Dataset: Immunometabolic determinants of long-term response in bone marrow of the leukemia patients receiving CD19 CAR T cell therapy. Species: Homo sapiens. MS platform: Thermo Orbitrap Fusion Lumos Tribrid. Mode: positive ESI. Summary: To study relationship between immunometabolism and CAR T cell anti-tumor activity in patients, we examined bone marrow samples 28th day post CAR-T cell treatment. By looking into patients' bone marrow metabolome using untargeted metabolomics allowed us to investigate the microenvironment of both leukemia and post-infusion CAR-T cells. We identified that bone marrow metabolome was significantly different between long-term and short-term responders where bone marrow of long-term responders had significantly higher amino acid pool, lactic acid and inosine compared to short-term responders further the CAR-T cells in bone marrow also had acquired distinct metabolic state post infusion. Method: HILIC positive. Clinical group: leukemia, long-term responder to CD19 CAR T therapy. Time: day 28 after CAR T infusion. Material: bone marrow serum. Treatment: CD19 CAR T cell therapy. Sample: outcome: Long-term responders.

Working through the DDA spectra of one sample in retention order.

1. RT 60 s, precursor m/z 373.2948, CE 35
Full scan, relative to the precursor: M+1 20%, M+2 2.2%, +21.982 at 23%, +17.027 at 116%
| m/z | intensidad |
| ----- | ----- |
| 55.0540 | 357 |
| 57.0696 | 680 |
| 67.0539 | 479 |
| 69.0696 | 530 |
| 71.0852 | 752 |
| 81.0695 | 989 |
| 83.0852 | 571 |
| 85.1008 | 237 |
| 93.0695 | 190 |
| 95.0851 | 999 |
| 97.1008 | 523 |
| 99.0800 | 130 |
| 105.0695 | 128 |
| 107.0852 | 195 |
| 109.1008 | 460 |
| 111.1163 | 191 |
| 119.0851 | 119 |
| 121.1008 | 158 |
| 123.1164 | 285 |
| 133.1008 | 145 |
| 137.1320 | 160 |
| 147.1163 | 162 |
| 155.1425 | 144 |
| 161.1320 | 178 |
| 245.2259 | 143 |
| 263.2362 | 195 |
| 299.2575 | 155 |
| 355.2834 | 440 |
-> Composition C21H41O5+; not identified further. Confidence 1.00.
Peak assignments: 355.2834 C21H39O4+ (loss of H2O); 299.2575 C18H35O3+ (loss of C3H6O2); 263.2362 C18H31O+; 245.2259 C18H29+; 161.1320 C12H17+; 155.1425 C10H19O+; 147.1163 C11H15+; 137.1320 C10H17+; 133.1008 C10H13+; 123.1164 C9H15+; 121.1008 C9H13+; 119.0851 C9H11+; 111.1163 C8H15+; 109.1008 C8H13+; 107.0852 C8H11+; 105.0695 C8H9+; 99.0800 C6H11O+; 97.1008 C7H13+; 95.0851 C7H11+; 93.0695 C7H9+; 85.1008 C6H13+; 83.0852 C6H11+; 81.0695 C6H9+; 71.0852 C5H11+; 69.0696 C5H9+; 67.0539 C5H7+; 57.0696 C4H9+; 55.0540 C4H7+

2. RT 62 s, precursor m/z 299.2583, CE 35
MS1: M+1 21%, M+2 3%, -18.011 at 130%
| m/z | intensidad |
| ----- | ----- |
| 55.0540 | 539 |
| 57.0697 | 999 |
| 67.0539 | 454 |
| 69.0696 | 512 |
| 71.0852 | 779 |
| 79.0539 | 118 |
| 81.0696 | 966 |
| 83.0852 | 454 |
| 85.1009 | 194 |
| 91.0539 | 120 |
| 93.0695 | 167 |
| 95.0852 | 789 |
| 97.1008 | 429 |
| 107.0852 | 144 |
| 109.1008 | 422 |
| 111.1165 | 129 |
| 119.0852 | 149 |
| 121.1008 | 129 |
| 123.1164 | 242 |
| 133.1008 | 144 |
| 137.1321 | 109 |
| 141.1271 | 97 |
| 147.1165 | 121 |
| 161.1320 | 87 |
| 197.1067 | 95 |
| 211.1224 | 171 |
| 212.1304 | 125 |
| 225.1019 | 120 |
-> Composition C18H35O3+; not identified further. Class: Fatty Acyls. Confidence 1.00. Co-elutes with 1, which gives this ion as a fragment: possibly formed in the source.
Peak assignments: 161.1320 C12H17+; 147.1165 C11H15+; 141.1271 C9H17O+; 137.1321 C10H17+; 133.1008 C10H13+; 123.1164 C9H15+; 121.1008 C9H13+; 119.0852 C9H11+; 111.1165 C8H15+; 109.1008 C8H13+; 107.0852 C8H11+; 97.1008 C7H13+; 95.0852 C7H11+; 93.0695 C7H9+; 91.0539 C7H7+; 85.1009 C6H13+; 83.0852 C6H11+; 81.0696 C6H9+; 79.0539 C6H7+; 71.0852 C5H11+; 69.0696 C5H9+; 67.0539 C5H7+; 57.0697 C4H9+; 55.0540 C4H7+

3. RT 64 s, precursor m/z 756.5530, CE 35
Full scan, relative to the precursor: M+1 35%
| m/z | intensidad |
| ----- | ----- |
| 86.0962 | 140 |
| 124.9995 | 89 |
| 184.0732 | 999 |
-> [M+H]+ of PC 34:3, C42H78NO8P. Confidence 0.97.
Peak assignments: 184.0732 C5H15NO4P+; 124.9995 C2H6O4P+; 86.0962 C5H12N+

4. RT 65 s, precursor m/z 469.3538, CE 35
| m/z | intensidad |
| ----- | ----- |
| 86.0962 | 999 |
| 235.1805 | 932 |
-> Composition C28H45N4O2+; not identified further. Confidence 0.99.
Peak assignments: 235.1805 C14H23N2O+; 86.0962 C5H12N+

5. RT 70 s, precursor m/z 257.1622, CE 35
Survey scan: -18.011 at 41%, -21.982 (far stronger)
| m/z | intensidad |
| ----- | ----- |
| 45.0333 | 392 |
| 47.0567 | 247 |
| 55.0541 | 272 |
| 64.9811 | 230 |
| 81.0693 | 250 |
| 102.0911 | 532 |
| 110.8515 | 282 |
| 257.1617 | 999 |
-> Ion C14H22N2NaO+, likely [M+Na]+ of C14H22N2O; structure open. Another ion of the same compound would help confirm this. Confidence 0.92.
Peak assignments: 257.1617 C14H22N2NaO+ (precursor); 102.0911 C5H12NO+; 81.0693 C6H9+; 55.0541 C4H7+; 45.0333 C2H5O+

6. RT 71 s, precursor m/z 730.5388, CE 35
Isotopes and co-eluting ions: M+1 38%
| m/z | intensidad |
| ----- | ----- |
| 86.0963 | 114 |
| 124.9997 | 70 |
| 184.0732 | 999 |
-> phosphatidylcholine; PC 32:2; C40H76NO8P; [M+H]+.
Peak assignments: 184.0732 C5H15NO4P+; 124.9997 C2H6O4P+; 86.0963 C5H12N+

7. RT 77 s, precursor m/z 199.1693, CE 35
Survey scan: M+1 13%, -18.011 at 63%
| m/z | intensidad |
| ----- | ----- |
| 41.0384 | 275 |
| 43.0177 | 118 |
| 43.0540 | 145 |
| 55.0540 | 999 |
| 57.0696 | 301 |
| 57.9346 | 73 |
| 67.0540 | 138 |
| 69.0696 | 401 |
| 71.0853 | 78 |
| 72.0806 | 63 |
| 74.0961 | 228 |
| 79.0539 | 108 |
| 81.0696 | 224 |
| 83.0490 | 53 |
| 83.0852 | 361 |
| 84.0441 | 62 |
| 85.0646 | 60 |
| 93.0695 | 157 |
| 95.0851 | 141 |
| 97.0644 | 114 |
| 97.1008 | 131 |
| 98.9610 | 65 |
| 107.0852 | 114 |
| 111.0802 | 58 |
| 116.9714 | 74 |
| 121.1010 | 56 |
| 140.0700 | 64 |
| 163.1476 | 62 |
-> Composition C12H23O2+; not identified further. Confidence 1.00.
Peak assignments: 163.1476 C12H19+ (loss of 2 H2O); 121.1010 C9H13+ (loss of C3H10O2); 111.0802 C7H11O+ (loss of C5H12O); 107.0852 C8H11+ (loss of C4H12O2); 97.1008 C7H13+; 97.0644 C6H9O+; 95.0851 C7H11+; 93.0695 C7H9+; 85.0646 C5H9O+; 83.0852 C6H11+; 83.0490 C5H7O+; 81.0696 C6H9+; 79.0539 C6H7+; 71.0853 C5H11+; 69.0696 C5H9+; 67.0540 C5H7+; 57.0696 C4H9+; 55.0540 C4H7+; 43.0540 C3H7+; 43.0177 C2H3O+; 41.0384 C3H5+

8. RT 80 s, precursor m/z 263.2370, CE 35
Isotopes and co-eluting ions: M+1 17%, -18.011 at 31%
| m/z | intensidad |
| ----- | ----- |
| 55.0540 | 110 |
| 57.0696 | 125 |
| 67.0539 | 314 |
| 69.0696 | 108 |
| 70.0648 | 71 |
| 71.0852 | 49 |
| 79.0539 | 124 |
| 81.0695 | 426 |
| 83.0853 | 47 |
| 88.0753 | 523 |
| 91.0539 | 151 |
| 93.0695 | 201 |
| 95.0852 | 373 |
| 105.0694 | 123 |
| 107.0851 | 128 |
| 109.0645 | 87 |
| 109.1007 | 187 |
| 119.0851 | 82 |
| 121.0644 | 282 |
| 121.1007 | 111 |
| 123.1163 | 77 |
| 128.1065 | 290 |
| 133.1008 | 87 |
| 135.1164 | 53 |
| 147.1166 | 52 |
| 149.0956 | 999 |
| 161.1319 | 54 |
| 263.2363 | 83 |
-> Composition C18H31O+; not identified further. May be an in-source fragment. Confidence 0.99.
Peak assignments: 263.2363 C18H31O+ (precursor); 161.1319 C12H17+; 149.0956 C10H13O+; 147.1166 C11H15+; 135.1164 C10H15+; 133.1008 C10H13+; 123.1163 C9H15+; 121.1007 C9H13+; 121.0644 C8H9O+; 119.0851 C9H11+; 109.1007 C8H13+; 109.0645 C7H9O+; 107.0851 C8H11+; 105.0694 C8H9+; 95.0852 C7H11+; 93.0695 C7H9+; 91.0539 C7H7+; 83.0853 C6H11+; 81.0695 C6H9+; 79.0539 C6H7+; 71.0852 C5H11+; 69.0696 C5H9+; 67.0539 C5H7+; 57.0696 C4H9+; 55.0540 C4H7+

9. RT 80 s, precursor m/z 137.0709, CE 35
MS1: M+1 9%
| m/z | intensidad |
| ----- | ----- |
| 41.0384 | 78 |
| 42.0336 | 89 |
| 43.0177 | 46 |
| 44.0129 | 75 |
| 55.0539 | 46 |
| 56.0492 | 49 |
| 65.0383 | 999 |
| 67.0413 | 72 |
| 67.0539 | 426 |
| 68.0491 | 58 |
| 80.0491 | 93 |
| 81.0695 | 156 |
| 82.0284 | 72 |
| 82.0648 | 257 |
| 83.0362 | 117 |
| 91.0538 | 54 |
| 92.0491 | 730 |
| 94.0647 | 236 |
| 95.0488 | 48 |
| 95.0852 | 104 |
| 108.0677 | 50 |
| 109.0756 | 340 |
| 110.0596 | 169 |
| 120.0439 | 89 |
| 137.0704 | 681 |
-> Composition C7H9N2O+; not identified further. Confidence 1.00.
Peak assignments: 137.0704 C7H9N2O+ (precursor); 120.0439 C7H6NO+ (loss of NH3); 110.0596 C6H8NO+ (loss of HCN); 109.0756 C6H9N2+ (loss of CO); 95.0488 C6H7O+ (loss of CH2N2); 94.0647 C6H8N+ (loss of HNCO); 92.0491 C6H6N+ (loss of CH3NO); 82.0648 C5H8N+ (loss of C2HNO); 82.0284 C4H4NO+ (loss of C3H5N); 81.0695 C6H9+ (loss of CN2O); 80.0491 C5H6N+ (loss of C2H3NO); 68.0491 C4H6N+ (loss of C3H3NO); 67.0539 C5H7+ (loss of C2H2N2O); 65.0383 C5H5+ (loss of C2H4N2O); 56.0492 C3H6N+ (loss of C4H3NO); 55.0539 C4H7+ (loss of C3H2N2O); 44.0129 CH2NO+ (loss of C6H7N); 43.0177 C2H3O+ (loss of C5H6N2); 42.0336 C2H4N+ (loss of C5H5NO); 41.0384 C3H5+ (loss of C4H4N2O)

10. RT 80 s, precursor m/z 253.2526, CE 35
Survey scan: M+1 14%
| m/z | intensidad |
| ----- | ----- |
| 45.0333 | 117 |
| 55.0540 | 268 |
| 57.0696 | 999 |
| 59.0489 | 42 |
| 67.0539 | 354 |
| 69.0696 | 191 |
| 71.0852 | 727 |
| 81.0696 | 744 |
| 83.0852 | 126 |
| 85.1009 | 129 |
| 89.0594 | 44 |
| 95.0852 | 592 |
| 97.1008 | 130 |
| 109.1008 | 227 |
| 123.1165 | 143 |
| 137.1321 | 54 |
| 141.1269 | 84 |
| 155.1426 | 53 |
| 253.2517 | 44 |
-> Composition C17H33O+; not identified further. Class: Fatty Acyls. Confidence 1.00.
Peak assignments: 253.2517 C17H33O+ (precursor); 155.1426 C10H19O+ (loss of C7H14); 141.1269 C9H17O+; 137.1321 C10H17+; 123.1165 C9H15+; 109.1008 C8H13+; 97.1008 C7H13+; 95.0852 C7H11+; 85.1009 C6H13+; 83.0852 C6H11+; 81.0696 C6H9+; 71.0852 C5H11+; 69.0696 C5H9+; 67.0539 C5H7+; 59.0489 C3H7O+; 57.0696 C4H9+; 55.0540 C4H7+; 45.0333 C2H5O+

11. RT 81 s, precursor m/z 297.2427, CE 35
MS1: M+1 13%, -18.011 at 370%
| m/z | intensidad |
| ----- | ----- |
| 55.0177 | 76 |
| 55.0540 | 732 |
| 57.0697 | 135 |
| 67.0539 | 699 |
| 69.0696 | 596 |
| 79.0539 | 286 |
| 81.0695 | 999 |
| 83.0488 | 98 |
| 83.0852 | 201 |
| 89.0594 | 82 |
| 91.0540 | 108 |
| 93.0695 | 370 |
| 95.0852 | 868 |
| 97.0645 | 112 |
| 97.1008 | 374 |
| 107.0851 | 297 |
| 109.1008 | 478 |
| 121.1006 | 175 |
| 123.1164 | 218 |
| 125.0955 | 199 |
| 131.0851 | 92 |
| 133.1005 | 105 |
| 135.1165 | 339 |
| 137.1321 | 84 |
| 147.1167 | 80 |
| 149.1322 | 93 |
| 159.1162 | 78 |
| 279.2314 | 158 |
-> Composition C18H33O3+; not identified further. Confidence 1.00.
Peak assignments: 279.2314 C18H31O2+ (loss of H2O); 159.1162 C12H15+; 149.1322 C11H17+; 147.1167 C11H15+; 137.1321 C10H17+; 135.1165 C10H15+; 133.1005 C10H13+; 131.0851 C10H11+; 125.0955 C8H13O+; 123.1164 C9H15+; 121.1006 C9H13+; 109.1008 C8H13+; 107.0851 C8H11+; 97.1008 C7H13+; 97.0645 C6H9O+; 95.0852 C7H11+; 93.0695 C7H9+; 91.0540 C7H7+; 83.0852 C6H11+; 83.0488 C5H7O+; 81.0695 C6H9+; 79.0539 C6H7+; 69.0696 C5H9+; 67.0539 C5H7+; 57.0697 C4H9+; 55.0540 C4H7+; 55.0177 C3H3O+

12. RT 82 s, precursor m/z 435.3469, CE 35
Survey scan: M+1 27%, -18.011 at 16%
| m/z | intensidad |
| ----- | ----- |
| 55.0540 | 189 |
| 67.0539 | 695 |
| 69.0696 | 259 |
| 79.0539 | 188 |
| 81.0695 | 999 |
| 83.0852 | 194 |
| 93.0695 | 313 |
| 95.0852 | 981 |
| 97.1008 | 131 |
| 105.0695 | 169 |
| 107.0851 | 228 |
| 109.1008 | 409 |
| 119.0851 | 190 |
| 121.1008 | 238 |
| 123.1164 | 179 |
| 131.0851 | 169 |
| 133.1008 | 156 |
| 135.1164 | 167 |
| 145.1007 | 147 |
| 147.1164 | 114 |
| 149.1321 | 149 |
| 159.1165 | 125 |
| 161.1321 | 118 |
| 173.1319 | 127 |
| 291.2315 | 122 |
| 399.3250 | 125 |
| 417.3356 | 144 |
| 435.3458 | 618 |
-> Composition C27H47O4+; not identified further. Confidence 0.97.
Peak assignments: 435.3458 C27H47O4+ (precursor); 417.3356 C27H45O3+ (loss of H2O); 399.3250 C27H43O2+ (loss of 2 H2O); 291.2315 C19H31O2+; 173.1319 C13H17+; 161.1321 C12H17+; 159.1165 C12H15+; 149.1321 C11H17+; 147.1164 C11H15+; 145.1007 C11H13+; 135.1164 C10H15+; 133.1008 C10H13+; 131.0851 C10H11+; 123.1164 C9H15+; 121.1008 C9H13+; 119.0851 C9H11+; 109.1008 C8H13+; 107.0851 C8H11+; 105.0695 C8H9+; 97.1008 C7H13+; 95.0852 C7H11+; 93.0695 C7H9+; 83.0852 C6H11+; 81.0695 C6H9+; 79.0539 C6H7+; 69.0696 C5H9+; 67.0539 C5H7+; 55.0540 C4H7+

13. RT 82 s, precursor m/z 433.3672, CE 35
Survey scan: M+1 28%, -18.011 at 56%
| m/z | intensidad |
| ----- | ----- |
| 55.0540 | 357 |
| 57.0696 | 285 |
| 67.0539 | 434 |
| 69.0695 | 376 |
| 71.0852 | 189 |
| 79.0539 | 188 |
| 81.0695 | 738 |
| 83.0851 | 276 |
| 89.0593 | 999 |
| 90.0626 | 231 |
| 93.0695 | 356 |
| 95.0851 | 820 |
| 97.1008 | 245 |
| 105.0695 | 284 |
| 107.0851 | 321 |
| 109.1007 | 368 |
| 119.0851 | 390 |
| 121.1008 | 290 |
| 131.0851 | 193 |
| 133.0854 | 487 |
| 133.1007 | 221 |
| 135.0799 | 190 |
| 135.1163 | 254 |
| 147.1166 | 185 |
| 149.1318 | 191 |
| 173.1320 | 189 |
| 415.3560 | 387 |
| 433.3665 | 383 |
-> Composition C28H49O3+; not identified further. Confidence 0.91.
Peak assignments: 433.3665 C28H49O3+ (precursor); 415.3560 C28H47O2+ (loss of H2O); 173.1320 C13H17+; 149.1318 C11H17+; 147.1166 C11H15+; 135.1163 C10H15+; 135.0799 C9H11O+; 133.1007 C10H13+; 131.0851 C10H11+; 121.1008 C9H13+; 119.0851 C9H11+; 109.1007 C8H13+; 107.0851 C8H11+; 105.0695 C8H9+; 97.1008 C7H13+; 95.0851 C7H11+; 93.0695 C7H9+; 83.0851 C6H11+; 81.0695 C6H9+; 79.0539 C6H7+; 71.0852 C5H11+; 69.0695 C5H9+; 67.0539 C5H7+; 57.0696 C4H9+; 55.0540 C4H7+
Possible structures for C28H48O3 [M+H]+ (probability): 2-[(E)-4-oxotricos-2-enyl]-2,3-dihydropyran-6-one, CCCCCCCCCCCCCCCCCCCC(=O)C=CCC1CC=CC(=O)O1 5%; other 95%

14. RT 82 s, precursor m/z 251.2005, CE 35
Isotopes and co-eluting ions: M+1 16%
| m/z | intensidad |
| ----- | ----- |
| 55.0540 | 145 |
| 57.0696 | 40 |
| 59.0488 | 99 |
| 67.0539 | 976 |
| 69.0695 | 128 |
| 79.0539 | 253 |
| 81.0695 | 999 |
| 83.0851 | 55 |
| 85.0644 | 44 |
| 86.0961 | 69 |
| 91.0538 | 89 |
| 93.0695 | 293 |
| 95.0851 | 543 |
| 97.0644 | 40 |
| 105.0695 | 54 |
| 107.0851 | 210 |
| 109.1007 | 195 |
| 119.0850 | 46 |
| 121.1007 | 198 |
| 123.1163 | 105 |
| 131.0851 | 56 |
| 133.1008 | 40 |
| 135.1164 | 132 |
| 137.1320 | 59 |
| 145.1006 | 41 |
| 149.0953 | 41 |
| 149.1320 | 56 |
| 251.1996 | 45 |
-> Composition C16H27O2+; not identified further. Class: Fatty Acyls. Confidence 1.00.
Peak assignments: 251.1996 C16H27O2+ (precursor); 149.1320 C11H17+; 149.0953 C10H13O+; 137.1320 C10H17+; 135.1164 C10H15+; 133.1008 C10H13+; 131.0851 C10H11+; 123.1163 C9H15+; 121.1007 C9H13+; 119.0850 C9H11+; 109.1007 C8H13+; 107.0851 C8H11+; 105.0695 C8H9+; 97.0644 C6H9O+; 95.0851 C7H11+; 93.0695 C7H9+; 91.0538 C7H7+; 85.0644 C5H9O+; 83.0851 C6H11+; 81.0695 C6H9+; 79.0539 C6H7+; 69.0695 C5H9+; 67.0539 C5H7+; 59.0488 C3H7O+; 57.0696 C4H9+; 55.0540 C4H7+

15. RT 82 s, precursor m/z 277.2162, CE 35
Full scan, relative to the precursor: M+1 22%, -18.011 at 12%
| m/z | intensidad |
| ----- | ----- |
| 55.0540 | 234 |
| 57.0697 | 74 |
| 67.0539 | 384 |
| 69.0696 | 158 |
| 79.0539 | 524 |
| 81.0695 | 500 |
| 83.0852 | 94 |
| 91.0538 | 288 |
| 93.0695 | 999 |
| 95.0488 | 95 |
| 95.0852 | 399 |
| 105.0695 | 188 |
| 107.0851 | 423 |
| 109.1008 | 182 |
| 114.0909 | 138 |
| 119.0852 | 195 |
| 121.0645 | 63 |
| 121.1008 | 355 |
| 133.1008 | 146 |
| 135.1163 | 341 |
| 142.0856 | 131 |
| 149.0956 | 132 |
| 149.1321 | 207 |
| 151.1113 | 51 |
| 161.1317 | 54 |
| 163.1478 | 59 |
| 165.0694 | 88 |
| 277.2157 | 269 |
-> Composition C18H29O2+; not identified further. Confidence 1.00.
Peak assignments: 277.2157 C18H29O2+ (precursor); 163.1478 C12H19+; 161.1317 C12H17+; 151.1113 C10H15O+; 149.1321 C11H17+; 149.0956 C10H13O+; 135.1163 C10H15+; 133.1008 C10H13+; 121.1008 C9H13+; 121.0645 C8H9O+; 119.0852 C9H11+; 109.1008 C8H13+; 107.0851 C8H11+; 105.0695 C8H9+; 95.0852 C7H11+; 95.0488 C6H7O+; 93.0695 C7H9+; 91.0538 C7H7+; 83.0852 C6H11+; 81.0695 C6H9+; 79.0539 C6H7+; 69.0696 C5H9+; 67.0539 C5H7+; 57.0697 C4H9+; 55.0540 C4H7+

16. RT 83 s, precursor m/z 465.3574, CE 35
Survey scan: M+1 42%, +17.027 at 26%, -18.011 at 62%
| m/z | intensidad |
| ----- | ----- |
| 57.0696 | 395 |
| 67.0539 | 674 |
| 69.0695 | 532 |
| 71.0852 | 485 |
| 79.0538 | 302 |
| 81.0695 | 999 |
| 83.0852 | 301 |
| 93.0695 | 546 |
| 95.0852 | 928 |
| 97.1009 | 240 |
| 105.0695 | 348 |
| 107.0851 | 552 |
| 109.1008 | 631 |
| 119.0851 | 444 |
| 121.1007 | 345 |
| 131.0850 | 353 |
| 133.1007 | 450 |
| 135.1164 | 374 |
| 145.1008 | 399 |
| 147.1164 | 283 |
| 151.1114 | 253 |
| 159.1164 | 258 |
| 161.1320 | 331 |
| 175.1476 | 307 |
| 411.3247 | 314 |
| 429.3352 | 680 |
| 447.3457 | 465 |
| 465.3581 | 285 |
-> Best ion formula, uncertain: C28H49O5+. Confidence 0.82.
Peak assignments: 465.3581 C28H49O5+ (precursor); 447.3457 C28H47O4+ (loss of H2O); 429.3352 C28H45O3+ (loss of 2 H2O); 411.3247 C28H43O2+ (loss of 3 H2O); 175.1476 C13H19+; 161.1320 C12H17+; 159.1164 C12H15+; 151.1114 C10H15O+; 147.1164 C11H15+; 145.1008 C11H13+; 135.1164 C10H15+; 133.1007 C10H13+; 131.0850 C10H11+; 121.1007 C9H13+; 119.0851 C9H11+; 109.1008 C8H13+; 107.0851 C8H11+; 105.0695 C8H9+; 97.1009 C7H13+; 95.0852 C7H11+; 93.0695 C7H9+; 83.0852 C6H11+; 81.0695 C6H9+; 79.0538 C6H7+; 71.0852 C5H11+; 69.0695 C5H9+; 67.0539 C5H7+; 57.0696 C4H9+

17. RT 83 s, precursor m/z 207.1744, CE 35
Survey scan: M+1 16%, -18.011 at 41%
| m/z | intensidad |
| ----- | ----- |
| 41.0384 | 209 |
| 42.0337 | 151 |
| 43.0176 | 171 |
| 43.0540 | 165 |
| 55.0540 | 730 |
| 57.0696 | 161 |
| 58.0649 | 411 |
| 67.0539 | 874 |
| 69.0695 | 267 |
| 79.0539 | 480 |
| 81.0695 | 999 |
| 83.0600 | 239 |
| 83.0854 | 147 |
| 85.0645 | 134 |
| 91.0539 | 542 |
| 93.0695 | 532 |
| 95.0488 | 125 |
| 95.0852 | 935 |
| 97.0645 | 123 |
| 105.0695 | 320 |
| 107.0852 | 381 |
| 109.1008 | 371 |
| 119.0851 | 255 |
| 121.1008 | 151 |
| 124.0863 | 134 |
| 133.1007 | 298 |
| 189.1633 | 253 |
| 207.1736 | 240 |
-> Composition C14H23O+; not identified further. Confidence 1.00.
Peak assignments: 207.1736 C14H23O+ (precursor); 189.1633 C14H21+ (loss of H2O); 133.1007 C10H13+ (loss of C4H10O); 121.1008 C9H13+ (loss of C5H10O); 119.0851 C9H11+ (loss of C5H12O); 109.1008 C8H13+ (loss of C6H10O); 107.0852 C8H11+; 105.0695 C8H9+; 97.0645 C6H9O+; 95.0852 C7H11+; 95.0488 C6H7O+; 93.0695 C7H9+; 91.0539 C7H7+; 85.0645 C5H9O+; 83.0854 C6H11+; 81.0695 C6H9+; 79.0539 C6H7+; 69.0695 C5H9+; 67.0539 C5H7+; 57.0696 C4H9+; 55.0540 C4H7+; 43.0540 C3H7+; 43.0176 C2H3O+; 41.0384 C3H5+

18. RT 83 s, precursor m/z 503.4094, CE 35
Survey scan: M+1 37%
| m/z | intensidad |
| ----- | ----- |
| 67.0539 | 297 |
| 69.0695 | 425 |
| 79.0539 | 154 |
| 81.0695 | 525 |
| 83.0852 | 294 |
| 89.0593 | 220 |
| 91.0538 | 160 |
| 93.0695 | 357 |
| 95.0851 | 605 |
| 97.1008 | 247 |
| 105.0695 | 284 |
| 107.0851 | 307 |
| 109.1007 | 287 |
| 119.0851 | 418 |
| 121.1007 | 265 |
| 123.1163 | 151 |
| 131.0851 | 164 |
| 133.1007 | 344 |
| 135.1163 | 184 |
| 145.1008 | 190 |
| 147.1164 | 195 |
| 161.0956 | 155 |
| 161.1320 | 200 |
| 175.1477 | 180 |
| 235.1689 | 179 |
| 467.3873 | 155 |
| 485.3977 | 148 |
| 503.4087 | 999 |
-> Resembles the [M+H-H2O]+ spectrum of Panaxatriol (CC1(C)CCCC(C)(C2CCC3(C)C2C(O)CC2C4(C)CCC(O)C(C)(C)C4C(O)CC23C)O1, m/z 459.3833); the precursor differs by +C2H4O. Ion formula C32H55O4+. The link is tentative.
Peak assignments: 503.4087 C32H55O4+ (precursor); 485.3977 C32H53O3+ (loss of H2O); 467.3873 C32H51O2+ (loss of 2 H2O); 175.1477 C13H19+; 161.1320 C12H17+; 147.1164 C11H15+; 145.1008 C11H13+; 135.1163 C10H15+; 133.1007 C10H13+; 131.0851 C10H11+; 123.1163 C9H15+; 121.1007 C9H13+; 119.0851 C9H11+; 109.1007 C8H13+; 107.0851 C8H11+; 105.0695 C8H9+; 95.0851 C7H11+; 93.0695 C7H9+; 91.0538 C7H7+; 83.0852 C6H11+; 81.0695 C6H9+; 79.0539 C6H7+; 69.0695 C5H9+; 67.0539 C5H7+

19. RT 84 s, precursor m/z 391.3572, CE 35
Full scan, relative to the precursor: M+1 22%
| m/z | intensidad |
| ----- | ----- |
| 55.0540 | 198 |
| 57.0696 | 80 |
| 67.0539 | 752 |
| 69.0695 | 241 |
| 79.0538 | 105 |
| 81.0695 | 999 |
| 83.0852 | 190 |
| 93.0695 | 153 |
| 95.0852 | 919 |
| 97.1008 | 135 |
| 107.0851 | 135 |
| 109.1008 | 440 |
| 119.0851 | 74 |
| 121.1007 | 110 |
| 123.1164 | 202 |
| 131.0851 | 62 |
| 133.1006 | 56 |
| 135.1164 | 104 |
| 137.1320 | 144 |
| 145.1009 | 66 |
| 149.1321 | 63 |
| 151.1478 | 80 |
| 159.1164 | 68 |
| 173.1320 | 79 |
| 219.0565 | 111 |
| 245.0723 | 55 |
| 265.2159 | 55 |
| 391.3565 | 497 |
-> Composition C26H47O2+; not identified further. Class: Fatty Acyls. Confidence 0.98.
Peak assignments: 391.3565 C26H47O2+ (precursor); 265.2159 C17H29O2+; 173.1320 C13H17+; 159.1164 C12H15+; 151.1478 C11H19+; 149.1321 C11H17+; 145.1009 C11H13+; 137.1320 C10H17+; 135.1164 C10H15+; 133.1006 C10H13+; 131.0851 C10H11+; 123.1164 C9H15+; 121.1007 C9H13+; 119.0851 C9H11+; 109.1008 C8H13+; 107.0851 C8H11+; 97.1008 C7H13+; 95.0852 C7H11+; 93.0695 C7H9+; 83.0852 C6H11+; 81.0695 C6H9+; 79.0538 C6H7+; 69.0695 C5H9+; 67.0539 C5H7+; 57.0696 C4H9+; 55.0540 C4H7+

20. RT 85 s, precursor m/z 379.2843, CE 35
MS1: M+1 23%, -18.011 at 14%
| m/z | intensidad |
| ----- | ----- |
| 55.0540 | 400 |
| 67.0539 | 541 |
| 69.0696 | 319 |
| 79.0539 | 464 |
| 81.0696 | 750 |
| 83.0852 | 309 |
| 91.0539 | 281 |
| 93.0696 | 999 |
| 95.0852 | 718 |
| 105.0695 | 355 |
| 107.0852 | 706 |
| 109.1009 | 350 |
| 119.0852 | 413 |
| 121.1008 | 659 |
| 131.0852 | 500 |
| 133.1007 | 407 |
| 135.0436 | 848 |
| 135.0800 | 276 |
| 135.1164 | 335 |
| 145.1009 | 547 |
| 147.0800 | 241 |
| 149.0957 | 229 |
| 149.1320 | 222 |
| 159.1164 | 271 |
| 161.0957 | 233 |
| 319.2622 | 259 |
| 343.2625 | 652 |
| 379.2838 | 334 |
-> Composition C23H39O4+; not identified further. Confidence 1.00.
Peak assignments: 379.2838 C23H39O4+ (precursor); 343.2625 C23H35O2+ (loss of 2 H2O); 319.2622 C21H35O2+ (loss of C2H4O2); 161.0957 C11H13O+; 159.1164 C12H15+; 149.1320 C11H17+; 149.0957 C10H13O+; 147.0800 C10H11O+; 145.1009 C11H13+; 135.1164 C10H15+; 135.0800 C9H11O+; 135.0436 C8H7O2+; 133.1007 C10H13+; 131.0852 C10H11+; 121.1008 C9H13+; 119.0852 C9H11+; 109.1009 C8H13+; 107.0852 C8H11+; 105.0695 C8H9+; 95.0852 C7H11+; 93.0696 C7H9+; 91.0539 C7H7+; 83.0852 C6H11+; 81.0696 C6H9+; 79.0539 C6H7+; 69.0696 C5H9+; 67.0539 C5H7+; 55.0540 C4H7+
